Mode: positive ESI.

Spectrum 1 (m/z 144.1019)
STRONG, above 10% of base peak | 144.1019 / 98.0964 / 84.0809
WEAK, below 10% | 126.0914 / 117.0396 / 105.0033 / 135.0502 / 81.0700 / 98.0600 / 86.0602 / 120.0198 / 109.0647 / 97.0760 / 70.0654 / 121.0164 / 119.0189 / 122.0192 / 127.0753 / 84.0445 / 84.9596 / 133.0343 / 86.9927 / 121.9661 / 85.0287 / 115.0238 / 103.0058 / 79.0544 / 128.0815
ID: The ion is C7H14NO2+. Confidence 1.00. tR 18 s.
Peaks: m/z 70.0654 C4H8N+ loss of C3H6O2; m/z 81.0700 C6H9+ loss of CH5NO2; m/z 84.0445 C4H6NO+ loss of C3H8O; m/z 84.0809 C5H10N+ loss of C2H4O2; m/z 85.0287 C4H5O2+ loss of C3H9N; m/z 86.0602 C4H8NO+ loss of C3H6O; m/z 98.0600 C5H8NO+ loss of C2H6O; m/z 98.0964 C6H12N+ loss of CH2O2; m/z 109.0647 C7H9O+ loss of H2O + NH3; m/z 126.0914 C7H12NO+ loss of H2O; m/z 127.0753 C7H11O2+ loss of NH3; m/z 144.1019 precursor

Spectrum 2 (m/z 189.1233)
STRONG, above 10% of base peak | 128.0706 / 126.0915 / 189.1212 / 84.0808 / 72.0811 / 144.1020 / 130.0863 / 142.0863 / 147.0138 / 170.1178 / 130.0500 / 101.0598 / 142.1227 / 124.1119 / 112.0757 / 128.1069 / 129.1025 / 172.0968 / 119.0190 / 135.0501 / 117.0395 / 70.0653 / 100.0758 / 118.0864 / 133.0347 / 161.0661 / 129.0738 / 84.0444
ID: The ion is C8H17N2O3+. Confidence 1.00. tR 20 s.
Peaks: m/z 70.0653 C4H8N+; m/z 72.0811 C4H10N+; m/z 84.0444 C4H6NO+; m/z 84.0808 C5H10N+; m/z 100.0758 C5H10NO+ loss of C3H7NO2; m/z 101.0598 C5H9O2+ loss of C3H8N2O; m/z 112.0757 C6H10NO+ loss of C2H7NO2; m/z 118.0864 C5H12NO2+ loss of C3H5NO; m/z 126.0915 C7H12NO+ loss of CH5NO2; m/z 128.0706 C6H10NO2+ loss of C2H7NO; m/z 128.1069 C7H14NO+ loss of CH3NO2; m/z 129.1025 C6H13N2O+ loss of C2H4O2; m/z 130.0500 C5H8NO3+ loss of C3H9N; m/z 130.0863 C6H12NO2+ loss of C2H5NO; m/z 142.0863 C7H12NO2+ loss of CH5NO; m/z 144.1020 C7H14NO2+ loss of CH3NO; m/z 172.0968 C8H14NO3+ loss of NH3; m/z 189.1212 precursor

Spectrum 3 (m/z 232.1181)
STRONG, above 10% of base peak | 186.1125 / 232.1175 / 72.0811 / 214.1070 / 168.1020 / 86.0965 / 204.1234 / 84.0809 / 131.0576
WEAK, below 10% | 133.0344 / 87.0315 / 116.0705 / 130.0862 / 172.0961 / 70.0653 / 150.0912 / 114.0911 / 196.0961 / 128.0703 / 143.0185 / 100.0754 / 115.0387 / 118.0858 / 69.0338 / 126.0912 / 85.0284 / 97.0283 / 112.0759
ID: The ion is C10H18NO5+. Confidence 0.99. tR 21 s.
Peaks: m/z 70.0653 C4H8N+; m/z 72.0811 C4H10N+; m/z 84.0809 C5H10N+; m/z 86.0965 C5H12N+; m/z 100.0754 C5H10NO+; m/z 114.0911 C6H12NO+; m/z 115.0387 C5H7O3+; m/z 116.0705 C5H10NO2+; m/z 118.0858 C5H12NO2+; m/z 128.0703 C6H10NO2+; m/z 130.0862 C6H12NO2+; m/z 150.0912 C9H12NO+ loss of CH6O4; m/z 168.1020 C9H14NO2+ loss of CH2O2 + H2O; m/z 172.0961 C8H14NO3+ loss of C2H4O2; m/z 186.1125 C9H16NO3+ loss of CH2O2; m/z 196.0961 C10H14NO3+ loss of 2 H2O; m/z 204.1234 C9H18NO4+ loss of CO; m/z 214.1070 C10H16NO4+ loss of H2O; m/z 232.1175 precursor

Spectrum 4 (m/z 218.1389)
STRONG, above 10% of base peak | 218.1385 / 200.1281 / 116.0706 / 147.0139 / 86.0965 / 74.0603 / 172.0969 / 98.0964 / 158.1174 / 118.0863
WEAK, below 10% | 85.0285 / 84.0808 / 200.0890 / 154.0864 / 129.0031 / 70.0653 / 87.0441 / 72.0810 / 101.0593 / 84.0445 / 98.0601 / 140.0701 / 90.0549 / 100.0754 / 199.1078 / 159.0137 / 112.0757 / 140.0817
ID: The ion is C10H20NO4+. Confidence 0.99. tR 21 s.
Peaks: m/z 70.0653 C4H8N+; m/z 72.0810 C4H10N+; m/z 74.0603 C3H8NO+; m/z 84.0445 C4H6NO+; m/z 84.0808 C5H10N+; m/z 85.0285 C4H5O2+; m/z 86.0965 C5H12N+; m/z 87.0441 C4H7O2+; m/z 90.0549 C3H8NO2+; m/z 98.0601 C5H8NO+; m/z 98.0964 C6H12N+; m/z 100.0754 C5H10NO+; m/z 101.0593 C5H9O2+; m/z 112.0757 C6H10NO+; m/z 116.0706 C5H10NO2+; m/z 118.0863 C5H12NO2+; m/z 140.0701 C7H10NO2+ loss of C3H10O2; m/z 154.0864 C8H12NO2+ loss of C2H8O2; m/z 158.1174 C8H16NO2+ loss of C2H4O2; m/z 172.0969 C8H14NO3+ loss of C2H6O; m/z 200.1281 C10H18NO3+ loss of H2O; m/z 218.1385 precursor

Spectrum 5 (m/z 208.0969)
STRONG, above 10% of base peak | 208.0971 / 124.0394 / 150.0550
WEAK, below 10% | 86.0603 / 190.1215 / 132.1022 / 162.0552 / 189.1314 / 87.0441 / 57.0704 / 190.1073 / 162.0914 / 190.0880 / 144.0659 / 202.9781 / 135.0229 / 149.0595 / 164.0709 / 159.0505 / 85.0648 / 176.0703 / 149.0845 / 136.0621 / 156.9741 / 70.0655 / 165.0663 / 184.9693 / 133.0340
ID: Ion C11H14NO3+, likely [M+H]+ of C11H13NO3; structure open. Confidence 0.70. tR 22 s.
Candidates for C11H13NO3 [M+H]+, with the chance of each: thurfyl nicotinate, O=C(OCC1CCCO1)c1cccnc1 0.21; something else 0.79
Peaks: m/z 57.0704 C4H9+; m/z 70.0655 C4H8N+; m/z 85.0648 C5H9O+; m/z 86.0603 C4H8NO+; m/z 87.0441 C4H7O2+; m/z 124.0394 C6H6NO2+ loss of C5H8O; m/z 144.0659 C6H10NO3+ loss of C5H4; m/z 149.0595 C9H9O2+ loss of C2H5NO; m/z 150.0550 C8H8NO2+ loss of C3H6O; m/z 162.0552 C9H8NO2+ loss of C2H6O; m/z 162.0914 C10H12NO+ loss of CH2O2; m/z 164.0709 C9H10NO2+ loss of C2H4O; m/z 176.0703 C10H10NO2+ loss of CH4O; m/z 208.0971 precursor

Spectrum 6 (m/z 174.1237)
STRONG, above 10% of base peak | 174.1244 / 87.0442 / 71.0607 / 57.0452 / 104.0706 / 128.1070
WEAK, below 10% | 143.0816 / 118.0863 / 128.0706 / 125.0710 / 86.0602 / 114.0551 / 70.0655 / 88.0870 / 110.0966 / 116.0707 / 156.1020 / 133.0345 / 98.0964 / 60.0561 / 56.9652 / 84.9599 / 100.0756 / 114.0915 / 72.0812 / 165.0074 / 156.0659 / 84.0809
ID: Ion C7H16N3O2+, likely [M+H]+ of C7H15N3O2; structure open. Likely class: Carboxylic acids and derivatives. Confidence 0.90. tR 22 s.
Candidates for C7H15N3O2 [M+H]+, with the chance of each: CN=C(NC)NCCCC(=O)O (in silico) 0.21; something else 0.79
Peaks: m/z 57.0452 C2H5N2+; m/z 70.0655 C4H8N+; m/z 71.0607 C3H7N2+; m/z 72.0812 C4H10N+; m/z 84.0809 C5H10N+ loss of C2H6N2O2; m/z 86.0602 C4H8NO+ loss of C3H8N2O; m/z 87.0442 C4H7O2+ loss of C3H9N3; m/z 88.0870 C3H10N3+ loss of C4H6O2; m/z 98.0964 C6H12N+ loss of CH4N2O2; m/z 100.0756 C5H10NO+ loss of C2H6N2O; m/z 104.0706 C4H10NO2+ loss of C3H6N2; m/z 114.0551 C5H8NO2+ loss of C2H8N2; m/z 114.0915 C6H12NO+ loss of CH4N2O; m/z 116.0707 C5H10NO2+ loss of C2H6N2; m/z 118.0863 C5H12NO2+ loss of C2H4N2; m/z 125.0710 C6H9N2O+ loss of CH7NO; m/z 128.0706 C6H10NO2+ loss of CH6N2; m/z 143.0816 C6H11N2O2+ loss of CH5N; m/z 174.1244 precursor

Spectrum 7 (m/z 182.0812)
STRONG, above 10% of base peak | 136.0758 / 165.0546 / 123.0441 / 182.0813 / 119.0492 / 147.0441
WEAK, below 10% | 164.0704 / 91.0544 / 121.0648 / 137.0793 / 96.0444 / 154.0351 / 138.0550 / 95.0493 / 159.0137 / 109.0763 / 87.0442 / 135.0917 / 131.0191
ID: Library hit: Tyrosine; C9H11NO3; [M+H]+; NC(Cc1ccc(O)cc1)C(=O)O. tR 22 s.
Peaks: m/z 91.0544 C7H7+ loss of C2H5NO3; m/z 95.0493 C6H7O+ loss of C3H5NO2; m/z 119.0492 C8H7O+ loss of CH5NO2; m/z 121.0648 C8H9O+ loss of CH3NO2; m/z 123.0441 C7H7O2+ loss of C2H5NO; m/z 136.0758 C8H10NO+ loss of CH2O2; m/z 147.0441 C9H7O2+ loss of H2O + NH3; m/z 165.0546 C9H9O3+ loss of NH3; m/z 182.0813 precursor

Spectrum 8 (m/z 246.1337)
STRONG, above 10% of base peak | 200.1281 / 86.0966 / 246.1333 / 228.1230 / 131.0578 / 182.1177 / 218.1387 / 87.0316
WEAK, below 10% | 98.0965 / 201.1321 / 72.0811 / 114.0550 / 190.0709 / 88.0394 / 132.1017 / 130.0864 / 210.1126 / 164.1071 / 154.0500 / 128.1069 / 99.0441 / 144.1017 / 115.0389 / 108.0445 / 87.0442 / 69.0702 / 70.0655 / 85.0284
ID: The ion is C11H20NO5+. Likely class: Carboxylic acids and derivatives. Confidence 1.00. tR 23 s.
Peaks: m/z 72.0811 C4H10N+; m/z 86.0966 C5H12N+; m/z 88.0394 C3H6NO2+; m/z 98.0965 C6H12N+; m/z 114.0550 C5H8NO2+; m/z 182.1177 C10H16NO2+ loss of CH2O2 + H2O; m/z 190.0709 C7H12NO5+ loss of C4H8; m/z 200.1281 C10H18NO3+ loss of CH2O2; m/z 218.1387 C10H20NO4+ loss of CO; m/z 228.1230 C11H18NO4+ loss of H2O; m/z 246.1333 precursor

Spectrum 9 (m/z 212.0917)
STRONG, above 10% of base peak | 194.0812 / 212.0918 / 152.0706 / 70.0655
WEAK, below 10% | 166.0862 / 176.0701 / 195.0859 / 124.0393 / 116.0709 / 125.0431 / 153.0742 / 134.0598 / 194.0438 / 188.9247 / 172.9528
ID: Ion C10H14NO4+, likely [M+H]+ of C10H13NO4; structure open. Confidence 0.87. tR 23 s.
Candidates for C10H13NO4 [M+H]+, with the chance of each: 4-[2-formyl-5-(hydroxymethyl)pyrrol-1-yl]butanoic acid, O=Cc1ccc(CO)n1CCCC(=O)O 0.31; something else 0.69
Peaks: m/z 70.0655 C4H8N+; m/z 116.0709 C5H10NO2+ loss of C5H4O2; m/z 124.0393 C6H6NO2+ loss of C4H8O2; m/z 152.0706 C8H10NO2+ loss of C2H4O2; m/z 166.0862 C9H12NO2+ loss of CH2O2; m/z 176.0701 C10H10NO2+ loss of 2 H2O; m/z 194.0812 C10H12NO3+ loss of H2O; m/z 212.0918 precursor

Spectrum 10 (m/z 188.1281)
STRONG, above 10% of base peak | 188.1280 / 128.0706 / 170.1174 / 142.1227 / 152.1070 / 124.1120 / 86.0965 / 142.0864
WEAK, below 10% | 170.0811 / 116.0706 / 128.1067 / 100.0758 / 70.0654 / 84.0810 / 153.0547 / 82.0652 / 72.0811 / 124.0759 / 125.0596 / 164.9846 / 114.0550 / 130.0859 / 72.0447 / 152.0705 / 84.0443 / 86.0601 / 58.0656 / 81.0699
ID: The ion is C9H18NO3+. Confidence 1.00. tR 23 s.
Peaks: m/z 58.0656 C3H8N+; m/z 70.0654 C4H8N+; m/z 72.0447 C3H6NO+; m/z 72.0811 C4H10N+; m/z 81.0699 C6H9+; m/z 82.0652 C5H8N+; m/z 84.0443 C4H6NO+; m/z 84.0810 C5H10N+; m/z 86.0601 C4H8NO+; m/z 86.0965 C5H12N+; m/z 100.0758 C5H10NO+ loss of C4H8O2; m/z 114.0550 C5H8NO2+ loss of C4H10O; m/z 116.0706 C5H10NO2+ loss of C4H8O; m/z 124.0759 C7H10NO+ loss of C2H8O2; m/z 124.1120 C8H14N+ loss of CH2O2 + H2O; m/z 125.0596 C7H9O2+ loss of C2H9NO; m/z 128.0706 C6H10NO2+ loss of C3H8O; m/z 128.1067 C7H14NO+ loss of C2H4O2; m/z 130.0859 C6H12NO2+ loss of C3H6O; m/z 142.0864 C7H12NO2+ loss of C2H6O; m/z 142.1227 C8H16NO+ loss of CH2O2; m/z 152.1070 C9H14NO+ loss of 2 H2O; m/z 170.1174 C9H16NO2+ loss of H2O; m/z 188.1280 precursor

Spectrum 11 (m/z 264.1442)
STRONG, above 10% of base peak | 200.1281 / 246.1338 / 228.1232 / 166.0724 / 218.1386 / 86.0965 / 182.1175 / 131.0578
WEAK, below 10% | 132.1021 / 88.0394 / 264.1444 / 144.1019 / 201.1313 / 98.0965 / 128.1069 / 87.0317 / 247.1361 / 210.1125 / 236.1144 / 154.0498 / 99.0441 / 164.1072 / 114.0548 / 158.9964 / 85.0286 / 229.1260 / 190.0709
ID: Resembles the [M+H]+ spectrum of a known compound (CC(C)CC(NC(C=O)C(O)C(O)C(O)CO)C(=O)O, m/z 294.1547); the precursor differs by -CH2O. That gives C11H21NO6 ([M+H]+). Treat the relationship as a lead only. tR 24 s.
Peaks: m/z 85.0286 C4H5O2+; m/z 86.0965 C5H12N+; m/z 88.0394 C3H6NO2+; m/z 98.0965 C6H12N+; m/z 99.0441 C5H7O2+; m/z 114.0548 C5H8NO2+; m/z 128.1069 C7H14NO+; m/z 132.1021 C6H14NO2+; m/z 144.1019 C7H14NO2+; m/z 164.1072 C10H14NO+; m/z 182.1175 C10H16NO2+ loss of CH6O4; m/z 190.0709 C7H12NO5+ loss of C4H10O; m/z 200.1281 C10H18NO3+ loss of CH2O2 + H2O; m/z 210.1125 C11H16NO3+ loss of 3 H2O; m/z 218.1386 C10H20NO4+ loss of CH2O2; m/z 228.1232 C11H18NO4+ loss of 2 H2O; m/z 246.1338 C11H20NO5+ loss of H2O; m/z 264.1444 precursor

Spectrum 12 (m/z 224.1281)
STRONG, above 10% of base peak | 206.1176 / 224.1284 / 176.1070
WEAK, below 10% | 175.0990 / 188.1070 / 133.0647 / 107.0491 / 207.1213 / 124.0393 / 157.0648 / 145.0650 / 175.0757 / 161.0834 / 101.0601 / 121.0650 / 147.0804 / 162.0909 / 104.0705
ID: The ion is C12H18NO3+. Confidence 1.00. tR 24 s.
Peaks: m/z 107.0491 C7H7O+; m/z 124.0393 C6H6NO2+; m/z 133.0647 C9H9O+ loss of C3H9NO2; m/z 157.0648 C11H9O+ loss of CH9NO2; m/z 176.1070 C11H14NO+ loss of CH4O2; m/z 188.1070 C12H14NO+ loss of 2 H2O; m/z 206.1176 C12H16NO2+ loss of H2O; m/z 224.1284 precursor

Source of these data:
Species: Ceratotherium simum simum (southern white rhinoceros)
Mass spectrometer: Q Exactive
Preparation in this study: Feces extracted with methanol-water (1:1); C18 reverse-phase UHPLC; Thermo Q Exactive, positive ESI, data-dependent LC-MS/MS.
This injection: material: feces; method: C18 reverse phase, positive ESI, Q Exactive; extract: methanol-water (1:1); health: healthy; sex: male
Data set: SD Zoo - Rhino fecal samples 2019
Tags: Rhino, fecal
Accession: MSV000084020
